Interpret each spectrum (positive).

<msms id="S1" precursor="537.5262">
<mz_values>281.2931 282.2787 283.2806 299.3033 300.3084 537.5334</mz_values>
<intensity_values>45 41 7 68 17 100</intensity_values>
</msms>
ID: Unknown. RT 1102 s.

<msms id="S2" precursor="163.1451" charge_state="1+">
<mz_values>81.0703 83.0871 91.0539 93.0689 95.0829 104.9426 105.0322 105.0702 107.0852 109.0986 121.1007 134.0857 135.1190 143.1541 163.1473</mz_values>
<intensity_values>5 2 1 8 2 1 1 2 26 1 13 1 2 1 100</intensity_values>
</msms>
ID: Ion formula C12H19+; adduct and structure open. Estimated probability 0.91. RT 1078 s.
Peak assignments: 81.0703 C6H9+ loss of C6H10; 83.0871 C6H11+ loss of C6H8; 91.0539 C7H7+ loss of C5H12; 93.0689 C7H9+ loss of C5H10; 105.0702 C8H9+ loss of C4H10; 107.0852 C8H11+ loss of C4H8; 121.1007 C9H13+ loss of C3H6; 163.1473 C12H19+ (precursor)

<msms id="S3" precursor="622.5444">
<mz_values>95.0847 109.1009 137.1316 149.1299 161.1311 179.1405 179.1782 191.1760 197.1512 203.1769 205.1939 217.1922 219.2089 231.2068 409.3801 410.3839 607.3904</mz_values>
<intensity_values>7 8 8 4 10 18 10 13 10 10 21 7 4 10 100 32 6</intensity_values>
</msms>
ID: No confident match or formula. RT 1065 s.

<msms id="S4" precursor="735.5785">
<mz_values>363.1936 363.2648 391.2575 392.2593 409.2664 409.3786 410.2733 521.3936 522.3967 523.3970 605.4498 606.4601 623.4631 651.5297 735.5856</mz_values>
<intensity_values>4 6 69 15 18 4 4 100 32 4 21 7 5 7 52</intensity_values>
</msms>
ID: Not annotated. RT 1082 s.

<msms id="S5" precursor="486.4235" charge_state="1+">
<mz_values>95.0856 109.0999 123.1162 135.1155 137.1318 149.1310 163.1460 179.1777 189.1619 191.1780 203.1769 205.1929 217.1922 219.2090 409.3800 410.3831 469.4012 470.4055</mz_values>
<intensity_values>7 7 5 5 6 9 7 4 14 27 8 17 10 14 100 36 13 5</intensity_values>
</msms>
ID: C32H56NO2+; most likely C32H52O2 as [M+NH4]+. No structure assigned. Estimated probability 0.94. RT 1127 s.
Peak assignments: 95.0856 C7H11+; 109.0999 C8H13+; 123.1162 C9H15+; 135.1155 C10H15+; 137.1318 C10H17+; 149.1310 C11H17+; 163.1460 C12H19+; 179.1777 C13H23+; 189.1619 C14H21+; 191.1780 C14H23+; 203.1769 C15H23+; 205.1929 C15H25+; 217.1922 C16H25+; 219.2090 C16H27+; 409.3800 C30H49+ loss of C2H7NO2; 469.4012 C32H53O2+ loss of NH3
Chance of each structure for C32H52O2 [M+NH4]+: lupeol acetate, C=C(C)C1CCC2(C)CCC3(C)C(CCC4C5(C)CCC(OC(C)=O)C(C)(C)C5CCC43C)C12 (0.19); taraxasterol acetate, C=C1CCC2(C)CCC3(C)C(CCC4C5(C)CCC(OC(C)=O)C(C)(C)C5CCC43C)C2C1C (0.12); Germanicol acetate, CC(=O)OC1CCC2(C)C(CCC3(C)C2CCC2C4=CC(C)(C)CCC4(C)CCC23C)C1(C)C (0.09); other (0.60)

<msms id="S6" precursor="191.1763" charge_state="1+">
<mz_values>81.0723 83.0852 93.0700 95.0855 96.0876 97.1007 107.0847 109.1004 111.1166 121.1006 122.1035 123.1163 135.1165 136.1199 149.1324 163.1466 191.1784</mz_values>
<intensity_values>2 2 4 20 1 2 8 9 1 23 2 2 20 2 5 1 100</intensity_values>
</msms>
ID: Ion formula C14H23+; adduct and structure open. Estimated probability 1.00. RT 1075 s.
Peak assignments: 83.0852 C6H11+; 93.0700 C7H9+ loss of C7H14; 95.0855 C7H11+ loss of C7H12; 97.1007 C7H13+ loss of C7H10; 107.0847 C8H11+ loss of C6H12; 109.1004 C8H13+ loss of C6H10; 111.1166 C8H15+ loss of C6H8; 121.1006 C9H13+ loss of C5H10; 123.1163 C9H15+ loss of C5H8; 135.1165 C10H15+ loss of C4H8; 149.1324 C11H17+ loss of C3H6; 163.1466 C12H19+ loss of C2H4; 191.1784 C14H23+ (precursor)

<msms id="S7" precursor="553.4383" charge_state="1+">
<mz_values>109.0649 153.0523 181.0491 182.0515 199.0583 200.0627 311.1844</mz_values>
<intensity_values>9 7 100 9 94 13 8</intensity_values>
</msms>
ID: C33H61O6+; most likely C33H60O6 as [M+H]+. No structure assigned. Estimated probability 0.94. RT 1069 s.
Peak assignments: 109.0649 C7H9O+; 181.0491 C9H9O4+; 199.0583 C9H11O5+; 311.1844 C17H27O5+
Chance of each structure for C33H60O6 [M+H]+: tris(2-ethylhexyl) cyclohexane-1,2,4-tricarboxylate, CCCCC(CC)COC(=O)C1CCC(C(=O)OCC(CC)CCCC)C(C(=O)OCC(CC)CCCC)C1 (0.09); tris(2-ethylhexyl) cyclohexane-1,2,3-tricarboxylate, CCCCC(CC)COC(=O)C1CCCC(C(=O)OCC(CC)CCCC)C1C(=O)OCC(CC)CCCC (0.09); trioctyl cyclohexane-1,3,5-tricarboxylate, CCCCCCCCOC(=O)C1CC(C(=O)OCCCCCCCC)CC(C(=O)OCCCCCCCC)C1 (0.06); tris(2-ethylhexyl) cyclohexane-1,3,5-tricarboxylate, CCCCC(CC)COC(=O)C1CC(C(=O)OCC(CC)CCCC)CC(C(=O)OCC(CC)CCCC)C1 (0.04); tris(6-methylheptyl) cyclohexane-1,3,5-tricarboxylate, CC(C)CCCCCOC(=O)C1CC(C(=O)OCCCCCC(C)C)CC(C(=O)OCCCCCC(C)C)C1 (0.03); other (0.69)

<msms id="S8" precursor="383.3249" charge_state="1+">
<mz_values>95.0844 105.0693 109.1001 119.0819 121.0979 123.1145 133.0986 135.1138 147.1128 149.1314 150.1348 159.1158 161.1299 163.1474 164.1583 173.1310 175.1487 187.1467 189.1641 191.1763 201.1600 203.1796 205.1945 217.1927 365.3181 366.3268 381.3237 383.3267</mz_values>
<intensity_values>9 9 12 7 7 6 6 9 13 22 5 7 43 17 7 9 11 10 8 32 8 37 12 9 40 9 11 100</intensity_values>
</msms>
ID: Best formula C22H42N2O3 as [M+H]+; not identified further. RT 1100 s.
Peak assignments: 95.0844 C7H11+; 105.0693 C8H9+; 109.1001 C8H13+; 119.0819 C4H11N2O2+; 121.0979 C4H13N2O2+; 133.0986 C5H13N2O2+; 135.1138 C5H15N2O2+; 147.1128 C6H15N2O2+; 149.1314 C11H17+; 159.1158 C12H15+; 161.1299 C7H17N2O2+; 163.1474 C12H19+; 173.1310 C13H17+; 175.1487 C13H19+; 187.1467 C14H19+; 189.1641 C14H21+; 191.1763 C9H23N2O2+; 201.1600 C10H21N2O2+; 203.1796 C15H23+; 205.1945 C15H25+; 217.1927 C11H25N2O2+; 365.3181 C22H41N2O2+ loss of H2O

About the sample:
Source: Euphorbia lathyris
Instrument: Maxis II q-TOF
Preparation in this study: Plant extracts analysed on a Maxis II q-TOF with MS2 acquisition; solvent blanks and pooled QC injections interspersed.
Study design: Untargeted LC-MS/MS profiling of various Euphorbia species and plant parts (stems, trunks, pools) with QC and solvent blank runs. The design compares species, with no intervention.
Material: stem
Project: Various plant parts
